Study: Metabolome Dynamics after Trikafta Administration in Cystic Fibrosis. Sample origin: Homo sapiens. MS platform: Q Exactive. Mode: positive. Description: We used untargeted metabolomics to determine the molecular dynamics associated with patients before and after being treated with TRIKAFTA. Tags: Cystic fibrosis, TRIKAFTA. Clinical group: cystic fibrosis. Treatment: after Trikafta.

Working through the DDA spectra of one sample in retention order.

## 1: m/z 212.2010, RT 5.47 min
{"ions": [[57.070,6.92,"C4H9+"],[58.065,1.46,"C3H8N+"],[71.086,12.40,"C5H11+"],[81.070,4.55,"C6H9+"],[85.101,8.23,"C6H13+"],[95.085,5.02,"C7H11+"],[118.043,1.20],[140.914,1.19],[150.963,1.26],[155.143,10.03,"C10H19O+"],[206.220,1.35],[212.201,100.00,"precursor"]]}
Assignment: The ion is C13H26NO+.

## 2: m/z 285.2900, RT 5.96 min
{"ions": [[57.070,15.30,"C4H9+"],[58.065,5.94,"C3H8N+"],[71.086,7.60,"C5H11+"],[81.070,3.08,"C6H9+"],[83.085,2.59,"C6H11+"],[85.101,5.33,"C6H13+"],[86.096,4.76,"C5H12N+"],[95.086,7.03,"C7H11+"],[109.101,4.19,"C8H13+"],[183.174,4.65,"C12H23O+"],[240.232,100.00,"C15H30NO+"],[285.290,72.80,"precursor"]]}
Assignment: [M+H]+ of N-[3-(Dimethylamino)propyl]dodecanamide (C17H36N2O); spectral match. CCCCCCCCCCCC(=O)NCCCN(C)C Branching and double-bond position are not determined by this spectrum.

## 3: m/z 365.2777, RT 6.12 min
{"ions": [[57.070,3.83,"C4H9+"],[58.065,1.69,"C3H8N+"],[83.085,2.05,"C6H11+"],[85.101,2.38,"C6H13+"],[95.086,3.83,"C7H11+"],[109.101,1.55,"C8H13+"],[115.889,1.63],[126.053,30.42,"C4H9NNaO2+"],[170.796,1.35],[235.263,1.41],[240.232,29.91,"C15H30NO+"],[262.214,22.09,"C15H29NNaO+"],[307.238,2.10],[307.272,27.29,"C17H36N2NaO+"],[365.277,100.00,"precursor"]]}
Assignment: [M+Na]+ of C19H38N2O3: Lauramidopropyl betaine, CCCCCCCCCCCC(=O)NCCC[N+](C)(C)CC(=O)[O-], or an isomer much like it. Class: Carboxylic acids and derivatives.
Structure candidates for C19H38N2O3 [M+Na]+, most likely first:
Lauramidopropyl betaine, CCCCCCCCCCCC(=O)NCCC[N+](C)(C)CC(=O)[O-], p=0.92
none of these, p=0.08

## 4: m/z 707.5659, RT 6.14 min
{"ions": [[59.986,2.54],[71.917,2.40],[77.972,2.78],[126.052,16.82,"C4H9NNaO2+"],[151.059,3.16],[213.823,2.79],[240.233,14.10,"C15H30NO+"],[262.214,12.67],[307.272,20.36,"C17H36N2NaO+"],[315.389,2.95],[365.277,100.00],[558.300,3.39],[707.559,4.19,"precursor"]]}
Assignment: The ion is C38H76N4NaO6+. Class: Carboxylic acids and derivatives.

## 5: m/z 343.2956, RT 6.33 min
{"ions": [[54.082,5.53],[57.070,12.02,"C4H9+"],[71.086,8.17,"C5H11+"],[94.960,8.10],[239.895,7.42],[240.231,62.60,"C15H30NO+"],[254.248,100.00,"C16H32NO+"],[343.295,31.49,"precursor"]]}
Assignment: The ion is C19H39N2O3+.

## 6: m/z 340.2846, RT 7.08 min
{"ions": [[55.054,5.61,"C4H7+"],[57.070,5.33,"C4H9+"],[60.045,100.00,"C2H6NO+"],[67.054,6.45,"C5H7+"],[69.070,6.51,"C5H9+"],[81.070,7.90,"C6H9+"],[83.086,7.43,"C6H11+"],[84.044,5.46,"C4H6NO+"],[91.054,8.60,"C7H7+"],[95.085,7.12,"C7H11+"],[97.065,5.22,"C6H9O+"],[102.055,23.12,"C4H8NO2+"],[109.065,5.35,"C7H9O+"],[109.101,6.04,"C8H13+"],[242.787,5.06],[262.253,12.18,"C18H32N+"],[263.237,24.34,"C18H31O+"],[280.263,48.51,"C18H34NO+"]]}
Assignment: The ion is C20H38NO3+.

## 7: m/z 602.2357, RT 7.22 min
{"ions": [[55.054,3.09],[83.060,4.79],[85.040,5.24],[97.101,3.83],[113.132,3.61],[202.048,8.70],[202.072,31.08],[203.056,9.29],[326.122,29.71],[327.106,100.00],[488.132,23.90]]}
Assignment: Unassigned.

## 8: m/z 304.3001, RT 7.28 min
{"ions": [[57.070,8.01,"C4H9+"],[71.085,3.54,"C5H11+"],[80.049,44.36,"C5H6N+"],[95.971,2.04],[113.060,10.50],[143.055,2.41],[182.118,3.08],[222.054,2.32],[304.300,100.00,"precursor"]]}
Assignment: [M]+ of C21H38N: Cetylpyridinium, CCCCCCCCCCCCCCCC[n+]1ccccc1, or an isomer much like it. Class: Pyridines and derivatives.
Structure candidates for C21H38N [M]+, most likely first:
Cetylpyridinium, CCCCCCCCCCCCCCCC[n+]1ccccc1, p=0.95
none of these, p=0.05

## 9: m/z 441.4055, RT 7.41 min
{"ions": [[57.070,13.46,"C4H9+"],[71.086,10.21,"C5H11+"],[85.101,8.59,"C6H13+"],[89.059,9.18],[324.326,100.00,"C21H42NO+"]]}
Assignment: C26H53N2O3+; most likely C26H52N2O3 as [M+H]+. No structure assigned.

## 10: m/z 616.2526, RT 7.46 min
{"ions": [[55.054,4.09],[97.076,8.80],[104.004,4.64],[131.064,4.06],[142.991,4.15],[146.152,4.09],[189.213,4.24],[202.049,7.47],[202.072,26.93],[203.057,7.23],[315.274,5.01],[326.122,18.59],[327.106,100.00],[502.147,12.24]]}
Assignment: Not annotated.

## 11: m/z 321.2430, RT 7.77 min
{"ions": [[55.055,24.78,"C4H7+"],[67.055,39.50,"C5H7+"],[69.070,100.00,"C5H9+"],[79.054,38.11,"C6H7+"],[81.034,37.99,"C5H5O+"],[81.070,48.51,"C6H9+"],[91.054,30.03,"C7H7+"],[93.070,39.36,"C7H9+"],[95.049,17.43,"C6H7O+"],[95.086,19.04,"C7H11+"],[97.065,19.86,"C6H9O+"],[107.049,34.23,"C7H7O+"],[121.101,34.28,"C9H13+"],[139.111,29.71,"C9H15O+"],[145.102,34.35,"C11H13+"],[173.096,20.62,"C12H13O+"],[303.232,31.32,"C20H31O2+"],[321.243,17.15,"precursor"]]}
Assignment: The ion is C20H33O3+.
